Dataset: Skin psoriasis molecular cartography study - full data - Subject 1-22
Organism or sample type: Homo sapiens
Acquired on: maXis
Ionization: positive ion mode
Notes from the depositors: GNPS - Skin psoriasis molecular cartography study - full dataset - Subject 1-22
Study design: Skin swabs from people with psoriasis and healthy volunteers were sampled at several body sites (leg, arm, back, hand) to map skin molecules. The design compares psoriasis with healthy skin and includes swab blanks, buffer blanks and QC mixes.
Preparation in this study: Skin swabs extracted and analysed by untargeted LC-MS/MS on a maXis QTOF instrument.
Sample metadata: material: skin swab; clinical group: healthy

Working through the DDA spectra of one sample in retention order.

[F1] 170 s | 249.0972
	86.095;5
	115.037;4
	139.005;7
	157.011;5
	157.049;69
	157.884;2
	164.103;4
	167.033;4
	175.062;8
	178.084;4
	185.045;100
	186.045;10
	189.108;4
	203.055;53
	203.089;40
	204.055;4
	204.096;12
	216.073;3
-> Likely formula C10H16O7 ([M+H]+, ion C10H17O7+).
Possible structures for C10H16O7 [M+H]+ (probability): CCOC(=O)CC(O)(CC(=O)OCC)C(=O)O, p=24% | 5-ethoxy-3-ethoxycarbonyl-3-hydroxy-5-oxopentanoic acid, CCOC(=O)CC(O)(CC(=O)O)C(=O)OCC, p=13% | 2-ethoxy-2-(2-ethoxy-2-oxoethyl)butanedioic acid, CCOC(=O)CC(CC(=O)O)(OCC)C(=O)O, p=4% | none of these, p=59%
Annotated peaks: 203.055 C8H11O6+ | 185.045 C8H9O5+ | 167.033 C8H7O4+ | 157.049 C7H9O4+

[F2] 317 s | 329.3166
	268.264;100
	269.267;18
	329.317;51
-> Likely formula C19H40N2O2 ([M+H]+, ion C19H41N2O2+).
Possible structures for C19H40N2O2 [M+H]+ (probability): N,N-dimethyl-3-(tetradecanoylamino)propan-1-amine oxide, CCCCCCCCCCCCCC(=O)NCCC[N+](C)(C)[O-], p=46% | none of these, p=54%
Annotated peaks: 329.317 C19H41N2O2+ precursor | 268.264 C17H34NO+

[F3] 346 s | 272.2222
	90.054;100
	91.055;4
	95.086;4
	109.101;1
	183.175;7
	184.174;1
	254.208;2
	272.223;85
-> The ion is C15H30NO3+. Likely class: Carboxylic acids and derivatives.
Annotated peaks: 272.223 C15H30NO3+ precursor | 183.175 C12H23O+ | 90.054 C3H8NO2+

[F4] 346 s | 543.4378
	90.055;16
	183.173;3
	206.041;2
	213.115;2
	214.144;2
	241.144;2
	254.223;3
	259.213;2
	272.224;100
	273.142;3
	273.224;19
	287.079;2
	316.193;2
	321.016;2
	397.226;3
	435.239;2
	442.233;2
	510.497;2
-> The ion is C30H59N2O6+.
Annotated peaks: 90.055 C3H8NO2+

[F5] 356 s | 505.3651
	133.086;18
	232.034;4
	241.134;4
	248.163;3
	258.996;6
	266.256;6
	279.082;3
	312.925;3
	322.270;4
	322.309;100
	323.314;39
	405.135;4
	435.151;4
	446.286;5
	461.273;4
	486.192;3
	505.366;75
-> The ion is C26H53N2O5S+.
Possible structures for C26H52N2O5S [M+H]+ (probability): CCCCCCCCC=CCCCCCCCC(=O)NCCC[N+](C)(C)CC(O)CS(=O)(=O)[O-], p=46% | none of these, p=54%
Annotated peaks: 505.366 C26H53N2O5S+ precursor | 322.309 C21H40NO+

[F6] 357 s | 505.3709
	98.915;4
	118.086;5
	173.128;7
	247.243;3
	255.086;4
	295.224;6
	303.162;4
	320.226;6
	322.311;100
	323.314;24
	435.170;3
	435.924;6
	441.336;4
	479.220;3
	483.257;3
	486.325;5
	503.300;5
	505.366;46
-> The ion is C26H53N2O5S+.
Possible structures for C26H52N2O5S [M+H]+ (probability): CCCCCCCCC=CCCCCCCCC(=O)NCCC[N+](C)(C)CC(O)CS(=O)(=O)[O-], p=46% | none of these, p=54%
Annotated peaks: 505.366 C26H53N2O5S+ precursor | 322.311 C21H40NO+ | 320.226 C16H34NO3S+ | 295.224 C13H31N2O5+ | 173.128 C8H17N2O2+ | 118.086 C5H12NO2+

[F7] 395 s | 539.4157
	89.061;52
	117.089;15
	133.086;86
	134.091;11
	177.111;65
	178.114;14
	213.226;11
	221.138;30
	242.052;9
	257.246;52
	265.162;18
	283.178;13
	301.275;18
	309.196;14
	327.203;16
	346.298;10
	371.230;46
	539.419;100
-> Likely formula C28H58O9 ([M+H]+, ion C28H59O9+). Likely class: Organooxygen compounds.
Possible structures for C28H58O9 [M+H]+ (probability): Octaethylene glycol monododecyl ether, CCCCCCCCCCCCOCCOCCOCCOCCOCCOCCOCCOCCO, p=50% | none of these, p=50%
Annotated peaks: 539.419 C28H59O9+ precursor | 327.203 C14H31O8+ | 301.275 C18H37O3+ | 257.246 C16H33O2+ | 221.138 C10H21O5+ | 177.111 C8H17O4+ | 133.086 C6H13O3+ | 89.061 C4H9O2+

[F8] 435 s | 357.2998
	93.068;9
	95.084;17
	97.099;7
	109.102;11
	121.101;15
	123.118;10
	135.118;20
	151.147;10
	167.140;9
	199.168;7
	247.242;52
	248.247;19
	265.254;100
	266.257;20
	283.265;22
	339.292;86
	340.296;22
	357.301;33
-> Likely formula C21H40O4 ([M+H]+, ion C21H41O4+).
Annotated peaks: 357.301 C21H41O4+ precursor | 283.265 C18H35O2+ | 265.254 C18H33O+ | 247.242 C18H31+ | 199.168 C12H23O2+ | 135.118 C10H15+ | 121.101 C9H13+ | 109.102 C8H13+ | 95.084 C7H11+

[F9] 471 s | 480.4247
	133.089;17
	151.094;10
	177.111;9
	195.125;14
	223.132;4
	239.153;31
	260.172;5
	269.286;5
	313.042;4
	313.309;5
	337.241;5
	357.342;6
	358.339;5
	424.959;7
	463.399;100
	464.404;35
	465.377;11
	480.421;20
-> Likely formula C26H54O6 ([M+NH4]+, ion C26H58NO6+). Likely class: Organooxygen compounds.
Possible structures for C26H54O6 [M+NH4]+ (probability): 2-[2-[2-[2-(2-hexadecoxyethoxy)ethoxy]ethoxy]ethoxy]ethanol, CCCCCCCCCCCCCCCCOCCOCCOCCOCCOCCO, p=46% | none of these, p=54%
Annotated peaks: 480.421 C26H58NO6+ precursor | 463.399 C26H55O6+

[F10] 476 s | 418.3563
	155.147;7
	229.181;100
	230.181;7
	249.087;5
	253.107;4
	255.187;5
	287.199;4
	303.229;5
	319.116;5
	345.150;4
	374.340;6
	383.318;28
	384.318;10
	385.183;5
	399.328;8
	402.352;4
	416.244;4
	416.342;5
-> Unassigned.

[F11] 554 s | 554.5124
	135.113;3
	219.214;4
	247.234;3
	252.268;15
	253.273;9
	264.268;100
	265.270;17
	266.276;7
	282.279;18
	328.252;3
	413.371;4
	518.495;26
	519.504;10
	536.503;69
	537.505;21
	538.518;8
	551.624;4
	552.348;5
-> Likely formula C34H67NO4 ([M+H]+, ion C34H68NO4+).
Annotated peaks: 536.503 C34H66NO3+ | 518.495 C34H64NO2+ | 282.279 C18H36NO+ | 264.268 C18H34N+ | 252.268 C17H34N+
